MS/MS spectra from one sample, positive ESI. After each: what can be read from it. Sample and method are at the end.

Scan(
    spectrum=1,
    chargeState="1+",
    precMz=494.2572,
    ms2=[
    (126.0220,36,"C2H8NO3S+"),
    (155.0878,15,"C9H15S+"),
    (169.1008,17,"C13H13+"),
    (183.1136,18),
    (199.1472,13,"C15H19+"),
    (208.0680,16),
    (209.1326,39,"C16H17+"),
    (210.1304,13,"C12H20NS+"),
    (255.1335,13),
    (293.1851,12),
    (333.2206,41,"C24H29O+ (C2H11NO5S lost)"),
    (351.2307,34,"C24H31O2+ (C2H9NO4S lost)"),
    (352.2462,12,"C20H34NO4+ (C6H6O2S lost)"),
    (432.1571,12),
    (476.2489,100,"C26H38NO5S+ (H2O lost)"),
    (477.2634,11),
    (478.2476,11),
    (486.6503,11)
]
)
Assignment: Ion formula C26H40NO6S+; adduct and structure open. Likely class: Steroids and steroid derivatives. Confidence 0.98. Retention time: 293 s.

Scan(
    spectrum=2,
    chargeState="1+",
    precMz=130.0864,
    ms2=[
    (84.0445,13,"C4H6NO+ (C2H6O lost)"),
    (84.0807,63,"C5H10N+ (CH2O2 lost)"),
    (84.9608,9),
    (92.0145,4),
    (101.0185,10),
    (110.9760,9),
    (112.0839,4),
    (113.9653,4),
    (115.0487,3),
    (130.0865,100,"precursor")
]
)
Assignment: C6H12NO2+; most likely C6H11NO2 as [M+H]+. No structure assigned. Likely class: Carboxylic acids and derivatives. Confidence 0.96. Retention time: 23 s.
Structure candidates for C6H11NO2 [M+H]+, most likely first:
  cycloleucine, NC1(C(=O)O)CCCC1, p=0.34
  none of these, p=0.66

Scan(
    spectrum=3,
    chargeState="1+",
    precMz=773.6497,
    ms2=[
    (125.0000,9,"C2H6O4P+"),
    (184.0731,100,"C5H15NO4P+"),
    (185.0754,10),
    (693.9941,4),
    (770.6030,11),
    (771.6111,5),
    (773.6541,7,"precursor")
]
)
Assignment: Lipid: SM 39:1;O2 (C44H89N2O6P, [M+H]+). Retention time: 706 s.

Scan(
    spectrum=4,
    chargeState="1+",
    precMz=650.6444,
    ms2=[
    (169.0831,10),
    (236.0549,12),
    (252.2646,11),
    (264.2690,100,"C18H34N+"),
    (265.2713,15),
    (271.1133,8),
    (277.2224,9),
    (282.2776,12,"C18H36NO+"),
    (291.1169,11),
    (347.1738,9),
    (442.2967,9),
    (595.3072,9),
    (632.6292,41,"C42H82NO2+ (H2O lost)"),
    (633.6358,35),
    (634.6492,14),
    (647.4563,36),
    (648.4503,26),
    (648.6493,10)
]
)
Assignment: Lipid: Cer 18:1;O2/24:0 (C42H83NO3, [M+H]+). Double-bond positions are not determined. Retention time: 846 s.

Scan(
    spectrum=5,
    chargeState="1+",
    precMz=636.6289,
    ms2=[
    (80.9541,15),
    (121.1021,19,"C9H13+"),
    (190.9028,17),
    (211.0938,17),
    (225.0742,14),
    (250.2558,19),
    (252.2670,22,"C17H34N+"),
    (264.2686,100,"C18H34N+"),
    (265.2728,28),
    (282.2769,24),
    (283.2764,18),
    (303.1448,19),
    (327.3022,16,"C24H39+"),
    (390.2519,21),
    (601.5986,16),
    (618.5992,35),
    (619.6163,21),
    (633.4566,19)
]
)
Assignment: Cer 18:1;O2/23:0, C41H81NO3, [M+H]+; ceramide by its class-specific fragments. Double-bond positions are not determined. Retention time: 842 s.

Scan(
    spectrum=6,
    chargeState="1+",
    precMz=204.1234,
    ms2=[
    (85.0286,34,"C4H5O2+ (C5H13NO2 lost)"),
    (86.0304,1),
    (100.0751,2,"C5H10NO+ (C4H8O3 lost)"),
    (113.0217,6),
    (142.9584,1),
    (144.1022,2,"C7H14NO2+ (C2H4O2 lost)"),
    (145.0497,12,"C6H9O4+ (C3H9N lost)"),
    (145.1105,1),
    (151.9746,1),
    (158.9786,1),
    (204.1238,100,"precursor")
]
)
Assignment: Ion formula C9H18NO4+; adduct and structure open. Confidence 1.00. Retention time: 22 s.

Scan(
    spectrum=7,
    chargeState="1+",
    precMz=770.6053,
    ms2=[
    (123.0447,2),
    (166.0671,2),
    (184.0740,100,"C5H15NO4P+"),
    (185.0753,5),
    (231.0201,3),
    (251.2388,2),
    (626.5291,2),
    (767.5842,4),
    (768.5840,4),
    (770.6116,13,"precursor")
]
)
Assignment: ether phosphatidylcholine; PC O-36:3; C44H84NO7P; [M+H]+. Retention time: 808 s.

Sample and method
Source: Homo sapiens
Instrument: maXis 4G
Preparation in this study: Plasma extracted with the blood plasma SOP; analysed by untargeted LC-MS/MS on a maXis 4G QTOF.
Material: blood plasma
Clinical group: healthy
Title: Nobel twin study blood plasma
